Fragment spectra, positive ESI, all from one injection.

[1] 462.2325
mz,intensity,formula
265.1432,100,C15H21O4+ (loss of C6H15NO6)
247.1328,34,C15H19O3+
266.1467,16,
203.1066,13,C13H15O2+
175.0754,12,C11H11O2+
135.0804,10,C9H11O+
187.1118,9,C13H15O+
229.1224,8,C15H17O2+
217.1225,8,C14H17O2+
201.1273,8,C14H17O+
161.0962,7,C11H13O+
175.1118,6,C12H15O+
248.1361,6,
165.0911,6,C10H13O2+
211.1118,6,C15H15O+
199.1119,5,C14H15O+
159.1169,5,C12H15+
193.0860,4,C11H13O3+
85.0286,4,
119.0855,4,
173.1324,4,
159.0806,4,
111.0440,4,
95.0491,4,
157.1013,3,
137.0960,3,
189.0913,3,
109.0649,3,
-> Likely formula C21H32O10 ([M+NH4]+, ion C21H36NO10+). Class: Prenol lipids. Estimated probability 0.99. Elutes at 1.5 min.
Candidates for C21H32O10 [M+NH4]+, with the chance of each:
- 28% dihydrophaseic acid 4-O-glucoside, CC(C=CC1(O)C2(C)COC1(C)CC(OC1OC(CO)C(O)C(O)C1O)C2)=CC(=O)O
- 5% CC1C2(OC3OC(CO)C(O)C(O)C3O)CC34CC(=O)OC3(CC(O)C4C)C1(C)CO2
- 67% other

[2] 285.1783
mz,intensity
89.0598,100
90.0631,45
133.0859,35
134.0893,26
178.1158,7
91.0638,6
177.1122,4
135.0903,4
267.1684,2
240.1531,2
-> Not annotated. Elutes at 1.6 min.

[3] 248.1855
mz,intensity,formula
167.1068,100,C10H15O2+ (loss of C2H11NO2)
85.0650,55,C5H9O+ (loss of C7H17NO3)
195.1016,49,
124.0870,37,
185.1171,37,C10H17O3+ (loss of C2H9NO)
153.0912,34,C9H13O2+ (loss of C3H13NO2)
125.0964,33,C8H13O+ (loss of C4H13NO3)
188.0704,22,
213.1120,21,
121.1009,21,C9H13+ (loss of C3H13NO4)
167.0703,19,
135.0803,17,C9H11O+ (loss of C3H15NO3)
107.0855,17,C8H11+ (loss of C4H15NO4)
149.0959,17,C10H13O+ (loss of C2H13NO3)
111.0806,13,C7H11O+ (loss of C5H15NO3)
93.0699,13,C7H9+ (loss of C5H17NO4)
161.0962,13,
95.0856,13,C7H11+ (loss of C5H15NO4)
109.0648,12,C7H9O+ (loss of C5H17NO3)
128.0706,11,
171.1018,11,C9H15O3+ (loss of C3H11NO)
165.0917,11,
139.0748,11,
95.0493,10,C6H7O+ (loss of C6H19NO3)
177.0912,10,
81.0701,10,C6H9+ (loss of C6H17NO4)
141.0543,10,
178.0864,10,
-> Likely formula C12H22O4 ([M+NH4]+, ion C12H26NO4+). Estimated probability 0.91. Elutes at 1.4 min.

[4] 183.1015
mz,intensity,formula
125.0597,100,C7H9O2+ (loss of C3H6O)
165.0911,84,C10H13O2+ (loss of H2O)
99.0441,77,C5H7O2+ (loss of C5H8O)
137.0961,60,C9H13O+ (loss of CH2O2)
123.0804,55,C8H11O+ (loss of C2H4O2)
183.1016,54,precursor
97.0648,38,C6H9O+ (loss of C4H6O2)
93.0699,37,C7H9+ (loss of C3H6O3)
95.0856,33,C7H11+ (loss of C3H4O3)
155.1067,29,C9H15O2+ (loss of CO)
147.0804,22,C10H11O+ (loss of 2 H2O)
119.0856,19,C9H11+ (loss of CH2O2 + H2O)
109.1012,16,C8H13+ (loss of C2H2O3)
127.0753,16,C7H11O2+ (loss of C3H4O)
81.0701,14,C6H9+ (loss of C4H6O3)
71.0494,14,C4H7O+ (loss of C6H8O2)
113.9637,13,
141.0909,11,C8H13O2+ (loss of C2H2O)
166.0946,11,
126.0630,8,
101.0598,7,C5H9O2+ (loss of C5H6O)
138.0996,6,
124.0838,5,
100.0474,5,
67.0546,5,C5H7+ (loss of C5H8O3)
95.0492,5,C6H7O+ (loss of C4H8O2)
109.0649,4,C7H9O+ (loss of C3H6O2)
105.0699,4,C8H9+ (loss of C2H6O3)
-> Composition C10H15O3+; not identified further. Estimated probability 1.00. Elutes at 1.5 min.

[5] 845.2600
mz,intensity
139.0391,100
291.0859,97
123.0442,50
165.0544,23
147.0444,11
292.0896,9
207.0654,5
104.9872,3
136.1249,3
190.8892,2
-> Unknown. Elutes at 1.5 min.

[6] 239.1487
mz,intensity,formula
89.0598,100,C4H9O2+ (loss of C6H14O4)
133.0859,40,C6H13O3+ (loss of C4H10O3)
195.1226,10,C8H19O5+ (loss of C2H4O)
239.1488,8,precursor
105.0335,6,C7H5O+ (loss of C3H18O5)
163.0755,5,
177.1123,4,C8H17O4+ (loss of C2H6O2)
90.0631,4,
151.0964,3,
107.0703,3,
73.0287,3,
59.0496,3,
134.0892,3,
-> Composition C10H23O6+; not identified further. Class: Organooxygen compounds. May be an in-source fragment. Estimated probability 1.00. Elutes at 1.4 min.

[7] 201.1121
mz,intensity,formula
99.0441,100,C5H7O2+ (loss of C5H10O2)
183.1016,63,C10H15O3+ (loss of H2O)
165.0911,32,C10H13O2+ (loss of 2 H2O)
155.1067,27,C9H15O2+ (loss of CH2O2)
127.0754,21,C7H11O2+ (loss of C3H6O2)
137.0961,19,C9H13O+ (loss of CH2O2 + H2O)
123.0804,18,C8H11O+ (loss of C2H6O3)
141.0910,15,C8H13O2+ (loss of C2H4O2)
95.0856,15,C7H11+ (loss of C3H6O4)
125.0598,13,C7H9O2+ (loss of C3H8O2)
71.0495,10,C4H7O+ (loss of C6H10O3)
184.1051,9,
81.0701,7,C6H9+ (loss of C4H8O4)
93.0699,7,C7H9+ (loss of C3H8O4)
119.0855,7,C9H11+ (loss of CH6O4)
147.0804,7,C10H11O+ (loss of 3 H2O)
128.9508,6,
97.0649,6,C6H9O+ (loss of C4H8O3)
156.1006,6,
109.1012,6,C8H13+ (loss of C2H4O4)
100.0474,6,
95.0493,4,C6H7O+ (loss of C4H10O3)
146.9614,4,
166.0942,4,
201.1096,4,
109.0647,3,
138.0996,2,
85.0651,2,
-> Composition C10H17O4+; not identified further. Estimated probability 1.00. Elutes at 1.5 min.

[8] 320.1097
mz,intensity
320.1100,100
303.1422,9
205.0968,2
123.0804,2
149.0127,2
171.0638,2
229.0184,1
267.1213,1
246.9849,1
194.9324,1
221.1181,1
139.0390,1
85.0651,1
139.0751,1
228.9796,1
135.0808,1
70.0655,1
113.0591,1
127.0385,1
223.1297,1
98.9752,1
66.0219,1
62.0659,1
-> No confident match or formula. Elutes at 1.4 min.

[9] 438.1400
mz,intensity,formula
289.0701,100,C15H13O6+ (loss of C5H11NO4)
123.0440,68,C7H7O2+
139.0389,28,C7H7O3+
163.0390,19,C9H7O3+
290.0740,14,
151.0392,13,C8H7O3+
187.0395,10,C11H7O3+
159.0442,8,C10H7O2+
140.0686,8,
177.0550,7,C10H9O3+
223.0945,5,
225.1092,5,
124.0474,5,
243.0648,4,C14H11O4+ (loss of C6H13NO6)
271.0595,4,C15H11O5+ (loss of C5H13NO5)
205.0502,2,
185.0597,2,
-> Likely formula C20H20O10 ([M+NH4]+, ion C20H24NO10+). Class: Flavonoids. Estimated probability 0.99. Elutes at 1.4 min.

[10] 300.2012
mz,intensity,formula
89.0598,100,C4H9O2+
133.0859,54,C6H13O3+ (loss of C6H17NO4)
283.1747,38,C12H27O7+ (loss of NH3)
177.1122,16,
284.1780,6,
90.0631,4,
134.0893,4,
87.0441,3,
195.1225,3,
239.1486,2,
107.0704,2,
-> Hexaethylene glycol, OCCOCCOCCOCCOCCOCCO; C12H26O7, [M+NH4]+. No standard was run. Class: Organooxygen compounds. Estimated probability 0.94. Elutes at 1.4 min.
Candidates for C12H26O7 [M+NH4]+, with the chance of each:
- 94% Hexaethylene glycol, OCCOCCOCCOCCOCCOCCO
- 6% other

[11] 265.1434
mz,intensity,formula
175.0755,100,C11H11O2+ (loss of C4H10O2)
265.1441,91,precursor
135.0805,88,C9H11O+ (loss of C6H10O3)
247.1324,67,C15H19O3+ (loss of H2O)
187.1118,63,C13H15O+ (loss of C2H6O3)
203.1067,63,C13H15O2+ (loss of C2H6O2)
119.0856,56,C9H11+ (loss of C6H10O4)
161.0964,56,C11H13O+ (loss of C4H8O3)
175.1115,51,C12H15O+ (loss of C3H6O3)
201.1274,50,C14H17O+ (loss of CH2O2 + H2O)
165.0911,49,C10H13O2+ (loss of C5H8O2)
223.0943,49,
159.1169,46,C12H15+ (loss of C3H6O4)
159.0807,45,C11H11O+ (loss of C4H10O3)
105.0700,43,C8H9+ (loss of C7H12O4)
147.0804,43,C10H11O+ (loss of C5H10O3)
121.0648,40,C8H9O+ (loss of C7H12O3)
95.0492,36,C6H7O+ (loss of C9H14O3)
229.1234,35,C15H17O2+ (loss of 2 H2O)
157.1013,35,C12H13+ (loss of C3H8O4)
109.0649,35,C7H9O+ (loss of C8H12O3)
111.0441,33,C6H7O2+ (loss of C9H14O2)
93.0699,33,C7H9+ (loss of C8H12O4)
217.1229,33,C14H17O2+ (loss of CH4O2)
131.0856,32,C10H11+ (loss of C5H10O4)
145.1013,32,C11H13+ (loss of C4H8O4)
211.1121,31,C15H15O+ (loss of 3 H2O)
189.1273,30,C13H17O+ (loss of C2H4O3)
-> Composition C15H21O4+; not identified further. Estimated probability 1.00. Elutes at 1.5 min.

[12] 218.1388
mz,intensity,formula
183.1016,100,C10H15O3+ (loss of H2O + NH3)
99.0441,28,C5H7O2+ (loss of C5H13NO2)
165.0911,23,C10H13O2+ (loss of 2 H2O + NH3)
184.1050,13,
155.1067,12,C9H15O2+ (loss of CH5NO2)
123.0804,6,C8H11O+ (loss of C2H9NO3)
127.0753,6,C7H11O2+ (loss of C3H9NO2)
137.0961,5,C9H13O+ (loss of CH7NO3)
141.0910,4,
149.0122,4,
125.0597,3,
87.0442,3,
95.0856,3,
166.0944,3,
177.0071,2,
147.0804,2,
93.0700,2,
-> Likely formula C10H16O4 ([M+NH4]+, ion C10H20NO4+). Estimated probability 0.99. Elutes at 1.5 min.
Candidates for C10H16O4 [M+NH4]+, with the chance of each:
- 18% 6,9-dioxo-decanoic acid, CC(=O)CCC(=O)CCCCC(=O)O
- 82% other

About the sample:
Organism: Homo sapiens
Mass spectrometer: Q Exactive
Sample: method: C18 reverse phase, positive ESI, Q Exactive; extract: ethanol-water (9:1); material: feces; time: day 6
